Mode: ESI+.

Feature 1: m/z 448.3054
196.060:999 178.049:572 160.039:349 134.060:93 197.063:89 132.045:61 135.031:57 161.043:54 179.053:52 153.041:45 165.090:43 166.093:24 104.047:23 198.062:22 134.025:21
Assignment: Composition C26H42NO5+; not identified further. Confidence 0.98. Retention 10.4 min.
Fragment ions: 134.060 C8H8NO+ | 160.039 C9H6NO2+ | 165.090 C10H13O2+ | 178.049 C9H8NO3+ | 196.060 C9H10NO4+

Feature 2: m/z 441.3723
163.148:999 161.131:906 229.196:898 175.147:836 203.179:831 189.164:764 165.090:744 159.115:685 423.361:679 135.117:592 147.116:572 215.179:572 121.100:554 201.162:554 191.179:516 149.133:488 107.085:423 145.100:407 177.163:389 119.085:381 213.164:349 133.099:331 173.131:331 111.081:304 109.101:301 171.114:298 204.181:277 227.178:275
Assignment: Level 3: C30H48O2 | [M+H]+ | Soyaspongenol C or isomer | CC1(C)C=CC2(C)CCC3(C)C(=CCC4C5(C)CCC(O)C(C)(CO)C5CCC43C)C2C1. (Prenol lipids). Retention 10.4 min.
Fragment ions: 107.085 C8H11+ | 109.101 C8H13+ | 119.085 C9H11+ | 121.100 C9H13+ | 145.100 C11H13+ | 147.116 C11H15+ | 159.115 C12H15+ | 161.131 C12H17+ | 163.148 C12H19+ | 177.163 C13H21+ | 189.164 C14H21+ | 191.179 C14H23+ | 201.162 C15H21+ | 203.179 C15H23+ | 213.164 C16H21+ | 215.179 C16H23+ | 227.178 C17H23+ | 229.196 C17H25+ | 423.361 C30H47O+ (loss of H2O)

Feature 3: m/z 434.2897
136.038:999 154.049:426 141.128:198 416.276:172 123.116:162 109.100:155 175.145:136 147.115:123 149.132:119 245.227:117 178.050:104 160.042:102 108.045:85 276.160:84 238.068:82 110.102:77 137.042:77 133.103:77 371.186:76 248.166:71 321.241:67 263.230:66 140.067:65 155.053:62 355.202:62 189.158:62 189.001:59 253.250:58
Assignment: Likely formula C25H39NO5 ([M+H]+, ion C25H40NO5+). Class: Benzene and substituted derivatives. Confidence 0.94. Retention 10.7 min.
Fragment ions: 108.045 C6H6NO+ | 109.100 C8H13+ | 123.116 C9H15+ | 136.038 C7H6NO2+ | 141.128 C9H17O+ | 147.115 C11H15+ | 149.132 C11H17+ | 154.049 C7H8NO3+ | 178.050 C9H8NO3+ | 245.227 C18H29+ (loss of C7H11NO5) | 276.160 C16H22NO3+ (loss of C9H18O2) | 321.241 C20H33O3+ (loss of C5H7NO2)

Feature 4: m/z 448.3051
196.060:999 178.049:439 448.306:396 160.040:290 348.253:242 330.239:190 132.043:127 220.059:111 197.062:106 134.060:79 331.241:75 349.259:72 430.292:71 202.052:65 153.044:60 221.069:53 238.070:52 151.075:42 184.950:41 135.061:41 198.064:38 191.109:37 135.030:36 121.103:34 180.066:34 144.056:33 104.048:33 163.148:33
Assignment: Composition C26H42NO5+; not identified further. Confidence 0.98. Retention 10.9 min.
Fragment ions: 134.060 C8H8NO+ | 151.075 C9H11O2+ | 178.049 C9H8NO3+ | 196.060 C9H10NO4+ | 220.059 C11H10NO4+ | 238.070 C11H12NO5+ | 348.253 C21H34NO3+ (loss of C5H8O2) | 430.292 C26H40NO4+ (loss of H2O) | 448.306 precursor

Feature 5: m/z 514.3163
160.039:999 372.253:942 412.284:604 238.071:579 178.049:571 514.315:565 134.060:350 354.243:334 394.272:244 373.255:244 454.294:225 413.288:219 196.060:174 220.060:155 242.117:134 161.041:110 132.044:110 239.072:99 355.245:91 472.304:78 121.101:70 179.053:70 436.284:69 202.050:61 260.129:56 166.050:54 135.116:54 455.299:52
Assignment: Formula only (level 4): ion C30H44NO6+; adduct uncertain. Retention 11.4 min.
Fragment ions: 121.101 C9H13+ | 132.044 C8H6NO+ | 134.060 C8H8NO+ | 135.116 C10H15+ | 160.039 C9H6NO2+ | 166.050 C8H8NO3+ | 178.049 C9H8NO3+ | 196.060 C9H10NO4+ | 220.060 C11H10NO4+ | 238.071 C11H12NO5+ | 242.117 C15H16NO2+ | 354.243 C23H32NO2+ (loss of C7H12O4) | 372.253 C23H34NO3+ (loss of C7H10O3) | 394.272 C26H36NO2+ (loss of C4H8O4) | 412.284 C26H38NO3+ (loss of C4H6O3) | 436.284 C28H38NO3+ (loss of C2H6O3) | 454.294 C28H40NO4+ (loss of C2H4O2) | 472.304 C28H42NO5+ (loss of C2H2O) | 514.315 precursor

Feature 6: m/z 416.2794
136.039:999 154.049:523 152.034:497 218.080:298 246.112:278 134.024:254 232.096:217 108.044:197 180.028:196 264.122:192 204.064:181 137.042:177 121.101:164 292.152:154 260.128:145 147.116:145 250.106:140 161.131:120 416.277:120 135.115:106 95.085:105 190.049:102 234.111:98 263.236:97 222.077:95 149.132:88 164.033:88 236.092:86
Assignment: Likely formula C25H37NO4 ([M+H]+, ion C25H38NO4+). Class: Benzene and substituted derivatives. Confidence 0.92. Retention 11.7 min.
Fragment ions: 95.085 C7H11+ | 108.044 C6H6NO+ | 121.101 C9H13+ | 134.024 C7H4NO2+ | 136.039 C7H6NO2+ | 147.116 C11H15+ | 149.132 C11H17+ | 152.034 C7H6NO3+ | 154.049 C7H8NO3+ | 164.033 C8H6NO3+ | 180.028 C8H6NO4+ | 190.049 C10H8NO3+ | 204.064 C11H10NO3+ | 218.080 C12H12NO3+ (loss of C13H26O) | 232.096 C13H14NO3+ (loss of C12H24O) | 234.111 C13H16NO3+ (loss of C12H22O) | 236.092 C12H14NO4+ (loss of C13H24) | 246.112 C14H16NO3+ (loss of C11H22O) | 250.106 C13H16NO4+ (loss of C12H22) | 260.128 C15H18NO3+ (loss of C10H20O) | 263.236 C18H31O+ (loss of C7H7NO3) | 264.122 C14H18NO4+ (loss of C11H20) | 292.152 C16H22NO4+ (loss of C9H16) | 416.277 precursor

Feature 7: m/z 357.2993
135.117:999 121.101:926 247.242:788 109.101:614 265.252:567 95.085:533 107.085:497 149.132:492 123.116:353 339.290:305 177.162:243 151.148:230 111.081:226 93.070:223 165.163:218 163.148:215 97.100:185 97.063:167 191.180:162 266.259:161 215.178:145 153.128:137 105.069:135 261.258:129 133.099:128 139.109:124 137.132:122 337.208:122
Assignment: Tentative: MG 18:1 (C21H40O4, [M+H]+). Class: monoacylglycerol. Retention 11.8 min.
Fragment ions: 93.070 C7H9+ | 95.085 C7H11+ | 97.100 C7H13+ | 107.085 C8H11+ | 109.101 C8H13+ | 111.081 C7H11O+ | 121.101 C9H13+ | 123.116 C9H15+ | 135.117 C10H15+ | 137.132 C10H17+ | 149.132 C11H17+ | 151.148 C11H19+ | 163.148 C12H19+ (loss of C9H22O4) | 165.163 C12H21+ (loss of C9H20O4) | 247.242 C18H31+ (loss of C3H10O4) | 265.252 C18H33O+ (loss of C3H8O3) | 339.290 C21H39O3+ (loss of H2O)

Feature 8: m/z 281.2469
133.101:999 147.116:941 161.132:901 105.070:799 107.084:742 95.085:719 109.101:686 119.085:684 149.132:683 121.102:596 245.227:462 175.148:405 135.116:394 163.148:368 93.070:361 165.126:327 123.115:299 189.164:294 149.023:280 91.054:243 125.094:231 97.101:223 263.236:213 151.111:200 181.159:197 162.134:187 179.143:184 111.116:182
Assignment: Composition C18H33O2+; not identified further. Class: Fatty Acyls. Confidence 1.00. Retention 11.8 min.
Fragment ions: 91.054 C7H7+ (loss of C11H26O2) | 93.070 C7H9+ (loss of C11H24O2) | 95.085 C7H11+ (loss of C11H22O2) | 97.101 C7H13+ (loss of C11H20O2) | 105.070 C8H9+ (loss of C10H24O2) | 107.084 C8H11+ (loss of C10H22O2) | 109.101 C8H13+ (loss of C10H20O2) | 111.116 C8H15+ (loss of C10H18O2) | 119.085 C9H11+ (loss of C9H22O2) | 121.102 C9H13+ (loss of C9H20O2) | 133.101 C10H13+ (loss of C8H20O2) | 135.116 C10H15+ (loss of C8H18O2) | 147.116 C11H15+ (loss of C7H18O2) | 149.132 C11H17+ (loss of C7H16O2) | 151.111 C10H15O+ (loss of C8H18O) | 163.148 C12H19+ (loss of C6H14O2) | 179.143 C12H19O+ (loss of C6H14O) | 181.159 C12H21O+ (loss of C6H12O) | 245.227 C18H29+ (loss of 2 H2O) | 263.236 C18H31O+ (loss of H2O)

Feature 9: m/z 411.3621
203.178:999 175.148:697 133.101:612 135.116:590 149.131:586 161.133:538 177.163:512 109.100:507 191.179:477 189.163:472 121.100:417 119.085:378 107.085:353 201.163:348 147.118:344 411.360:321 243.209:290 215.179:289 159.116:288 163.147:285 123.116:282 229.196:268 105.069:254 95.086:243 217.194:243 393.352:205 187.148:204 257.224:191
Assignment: Likely formula C29H46O ([M+H]+, ion C29H47O+). Class: Prenol lipids. Confidence 0.83. Retention 11.8 min.
Fragment ions: 95.086 C7H11+ | 105.069 C8H9+ | 107.085 C8H11+ | 109.100 C8H13+ | 119.085 C9H11+ | 123.116 C9H15+ | 133.101 C10H13+ | 135.116 C10H15+ | 149.131 C11H17+ | 159.116 C12H15+ | 161.133 C12H17+ | 163.147 C12H19+ | 175.148 C13H19+ | 177.163 C13H21+ | 187.148 C14H19+ | 189.163 C14H21+ | 191.179 C14H23+ | 201.163 C15H21+ | 203.178 C15H23+ | 215.179 C16H23+ (loss of C13H24O) | 217.194 C16H25+ (loss of C13H22O) | 243.209 C18H27+ (loss of C11H20O) | 393.352 C29H45+ (loss of H2O) | 411.360 precursor
Ranked candidates for C29H46O [M+H]+: 29% CC1(C)CCC2CCC3(C)C(=CCC4C5(C)CCC(=O)C(C)(C)C5CCC43C)C2C1 | 3% CC1CCC2(C)CCC3(C)C(=CCC4C5(C)CCC(=O)C(C)C5CCC43C)C2C1C | 68% none of these

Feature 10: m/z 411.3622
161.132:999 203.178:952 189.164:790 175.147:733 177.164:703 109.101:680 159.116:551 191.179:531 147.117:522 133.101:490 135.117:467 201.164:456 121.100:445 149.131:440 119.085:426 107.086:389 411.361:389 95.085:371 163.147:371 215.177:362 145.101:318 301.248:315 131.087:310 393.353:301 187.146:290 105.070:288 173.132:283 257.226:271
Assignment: Likely formula C29H46O ([M+H]+, ion C29H47O+). Confidence 0.82. Retention 11.9 min.
Fragment ions: 95.085 C7H11+ | 105.070 C8H9+ | 107.086 C8H11+ | 109.101 C8H13+ | 119.085 C9H11+ | 121.100 C9H13+ | 133.101 C10H13+ | 135.117 C10H15+ | 145.101 C11H13+ | 147.117 C11H15+ | 149.131 C11H17+ | 159.116 C12H15+ | 161.132 C12H17+ | 163.147 C12H19+ | 173.132 C13H17+ | 175.147 C13H19+ | 177.164 C13H21+ | 189.164 C14H21+ | 191.179 C14H23+ | 201.164 C15H21+ | 203.178 C15H23+ | 257.226 C19H29+ (loss of C10H18O) | 411.361 precursor
Ranked candidates for C29H46O [M+H]+: 29% CC1(C)CCC2CCC3(C)C(=CCC4C5(C)CCC(=O)C(C)(C)C5CCC43C)C2C1 | 3% CC1CCC2(C)CCC3(C)C(=CCC4C5(C)CCC(=O)C(C)C5CCC43C)C2C1C | 68% none of these

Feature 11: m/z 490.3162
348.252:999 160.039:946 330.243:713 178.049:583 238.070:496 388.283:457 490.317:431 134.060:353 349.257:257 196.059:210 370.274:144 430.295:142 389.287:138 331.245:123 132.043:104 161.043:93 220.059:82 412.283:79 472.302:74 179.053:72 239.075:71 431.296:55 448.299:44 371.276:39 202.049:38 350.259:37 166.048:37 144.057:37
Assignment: Level 4: C28H44NO6+. Retention 12.0 min.
Fragment ions: 132.043 C8H6NO+ | 134.060 C8H8NO+ | 160.039 C9H6NO2+ | 178.049 C9H8NO3+ | 196.059 C9H10NO4+ | 220.059 C11H10NO4+ | 238.070 C11H12NO5+ | 330.243 C21H32NO2+ (loss of C7H12O4) | 348.252 C21H34NO3+ (loss of C7H10O3) | 370.274 C24H36NO2+ (loss of C4H8O4) | 388.283 C24H38NO3+ (loss of C4H6O3) | 412.283 C26H38NO3+ (loss of C2H6O3) | 430.295 C26H40NO4+ (loss of C2H4O2) | 472.302 C28H42NO5+ (loss of H2O) | 490.317 precursor

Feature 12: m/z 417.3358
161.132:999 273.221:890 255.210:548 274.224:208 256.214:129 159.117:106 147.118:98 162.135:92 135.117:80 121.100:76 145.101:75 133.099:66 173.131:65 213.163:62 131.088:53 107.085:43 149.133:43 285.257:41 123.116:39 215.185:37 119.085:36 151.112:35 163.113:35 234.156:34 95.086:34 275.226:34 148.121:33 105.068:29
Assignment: Tentative: Tigogenin (C27H44O3, [M+H]+), CC1CCC2(OC1)OC1CC3C4CCC5CC(O)CCC5(C)C4CCC3(C)C1C2C, or a close isomer. (Prenol lipids). Retention 12.1 min.
Fragment ions: 95.086 C7H11+ | 107.085 C8H11+ | 119.085 C9H11+ | 121.100 C9H13+ | 123.116 C9H15+ | 145.101 C11H13+ | 149.133 C11H17+ | 159.117 C12H15+ | 161.132 C12H17+ | 173.131 C13H17+ | 213.163 C16H21+ | 255.210 C19H27+ (loss of C8H18O3) | 273.221 C19H29O+ (loss of C8H16O2) | 285.257 C21H33+ (loss of C6H12O3)

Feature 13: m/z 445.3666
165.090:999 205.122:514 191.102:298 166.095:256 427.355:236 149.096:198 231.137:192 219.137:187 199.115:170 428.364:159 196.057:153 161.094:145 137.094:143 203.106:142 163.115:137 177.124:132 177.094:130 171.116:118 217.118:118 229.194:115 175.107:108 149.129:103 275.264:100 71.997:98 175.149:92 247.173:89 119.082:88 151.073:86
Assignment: Composition C29H49O3+; not identified further. Class: Prenol lipids. Confidence 0.99. Retention 12.1 min.
Fragment ions: 149.096 C10H13O+ | 165.090 C10H13O2+ | 171.116 C13H15+ | 203.106 C13H15O2+ | 205.122 C13H17O2+ | 219.137 C14H19O2+ | 229.194 C17H25+ | 231.137 C15H19O2+ | 427.355 C29H47O2+ (loss of H2O) | 428.364 C29H48O2+•

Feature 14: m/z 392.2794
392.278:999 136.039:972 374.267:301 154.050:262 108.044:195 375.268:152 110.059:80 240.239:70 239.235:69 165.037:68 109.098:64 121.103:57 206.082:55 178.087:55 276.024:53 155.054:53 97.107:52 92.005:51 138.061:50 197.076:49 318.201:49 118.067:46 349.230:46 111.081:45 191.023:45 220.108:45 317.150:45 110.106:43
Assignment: Composition C23H38NO4+; not identified further. Confidence 0.95. Retention 12.2 min.
Fragment ions: 108.044 C6H6NO+ | 110.059 C6H8NO+ | 111.081 C7H11O+ | 136.039 C7H6NO2+ | 154.050 C7H8NO3+ | 206.082 C11H12NO3+ (loss of C12H26O) | 239.235 C16H31O+ (loss of C7H7NO3) | 374.267 C23H36NO3+ (loss of H2O) | 392.278 precursor

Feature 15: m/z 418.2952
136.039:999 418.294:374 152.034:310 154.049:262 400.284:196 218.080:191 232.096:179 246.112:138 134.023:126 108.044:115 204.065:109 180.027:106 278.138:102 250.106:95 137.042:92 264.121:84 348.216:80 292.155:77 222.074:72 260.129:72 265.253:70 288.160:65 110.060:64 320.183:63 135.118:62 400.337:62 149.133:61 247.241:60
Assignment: Composition C25H40NO4+; not identified further. Class: Benzene and substituted derivatives. Confidence 1.00. Retention 12.3 min.
Fragment ions: 108.044 C6H6NO+ | 110.060 C6H8NO+ | 134.023 C7H4NO2+ | 136.039 C7H6NO2+ | 152.034 C7H6NO3+ | 154.049 C7H8NO3+ | 204.065 C11H10NO3+ | 218.080 C12H12NO3+ | 232.096 C13H14NO3+ (loss of C12H26O) | 246.112 C14H16NO3+ (loss of C11H24O) | 247.241 C18H31+ (loss of C7H9NO4) | 250.106 C13H16NO4+ (loss of C12H24) | 264.121 C14H18NO4+ (loss of C11H22) | 265.253 C18H33O+ (loss of C7H7NO3) | 278.138 C15H20NO4+ (loss of C10H20) | 348.216 C20H30NO4+ (loss of C5H10) | 400.284 C25H38NO3+ (loss of H2O) | 418.294 precursor

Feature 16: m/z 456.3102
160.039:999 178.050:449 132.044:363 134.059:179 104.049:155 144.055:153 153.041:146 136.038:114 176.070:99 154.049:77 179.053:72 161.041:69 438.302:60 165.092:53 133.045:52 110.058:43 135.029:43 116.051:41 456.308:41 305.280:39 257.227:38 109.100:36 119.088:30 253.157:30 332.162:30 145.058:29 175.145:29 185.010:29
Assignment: Composition C28H42NO4+; not identified further. Confidence 0.91. Retention 12.6 min.
Fragment ions: 104.049 C7H6N+ | 132.044 C8H6NO+ | 134.059 C8H8NO+ | 136.038 C7H6NO2+ | 153.041 C7H7NO3+• | 154.049 C7H8NO3+ | 160.039 C9H6NO2+ | 176.070 C10H10NO2+ | 178.050 C9H8NO3+ | 456.308 precursor

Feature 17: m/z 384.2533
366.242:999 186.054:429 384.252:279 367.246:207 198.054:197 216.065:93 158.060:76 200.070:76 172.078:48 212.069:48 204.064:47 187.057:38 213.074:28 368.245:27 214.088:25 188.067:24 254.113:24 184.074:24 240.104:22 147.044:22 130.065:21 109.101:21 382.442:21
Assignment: Tentative composition C24H34NO3+. Confidence 0.65. Retention 12.8 min.
Fragment ions: 158.060 C10H8NO+ | 186.054 C11H8NO2+ (loss of C13H26O) | 198.054 C12H8NO2+ (loss of C12H26O) | 200.070 C12H10NO2+ (loss of C12H24O) | 204.064 C11H10NO3+ (loss of C13H24) | 212.069 C13H10NO2+ (loss of C11H24O) | 216.065 C12H10NO3+ (loss of C12H24) | 366.242 C24H32NO2+ (loss of H2O) | 384.252 precursor

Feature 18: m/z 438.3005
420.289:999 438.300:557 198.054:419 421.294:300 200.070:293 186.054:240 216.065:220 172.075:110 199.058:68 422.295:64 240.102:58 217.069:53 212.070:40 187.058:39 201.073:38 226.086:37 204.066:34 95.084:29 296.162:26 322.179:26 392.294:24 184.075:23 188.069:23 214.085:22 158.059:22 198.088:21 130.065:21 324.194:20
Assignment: Composition C28H40NO3+; not identified further. Confidence 0.97. Retention 13.5 min.
Fragment ions: 172.075 C11H10NO+ | 186.054 C11H8NO2+ | 198.054 C12H8NO2+ | 200.070 C12H10NO2+ | 216.065 C12H10NO3+ | 240.102 C15H14NO2+ (loss of C13H26O) | 420.289 C28H38NO2+ (loss of H2O) | 438.300 precursor

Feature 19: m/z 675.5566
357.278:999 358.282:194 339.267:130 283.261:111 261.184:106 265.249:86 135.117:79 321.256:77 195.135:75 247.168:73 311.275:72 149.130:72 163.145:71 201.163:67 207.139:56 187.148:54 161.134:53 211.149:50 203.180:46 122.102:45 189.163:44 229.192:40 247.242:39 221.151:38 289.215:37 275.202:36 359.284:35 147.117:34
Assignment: Composition C42H75O6+; not identified further. Class: Steroids and steroid derivatives. Confidence 0.90. Retention 14.1 min.
Fragment ions: 135.117 C10H15+ | 187.148 C14H19+ | 189.163 C14H21+ | 201.163 C15H21+ | 203.180 C15H23+ | 247.168 C16H23O2+ | 261.184 C17H25O2+ | 283.261 C18H35O2+ | 321.256 C24H33+ | 339.267 C24H35O+ | 357.278 C24H37O2+

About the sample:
The study covers: Homo sapiens, Rattus norvegicus
Instrument: maXis
Preparation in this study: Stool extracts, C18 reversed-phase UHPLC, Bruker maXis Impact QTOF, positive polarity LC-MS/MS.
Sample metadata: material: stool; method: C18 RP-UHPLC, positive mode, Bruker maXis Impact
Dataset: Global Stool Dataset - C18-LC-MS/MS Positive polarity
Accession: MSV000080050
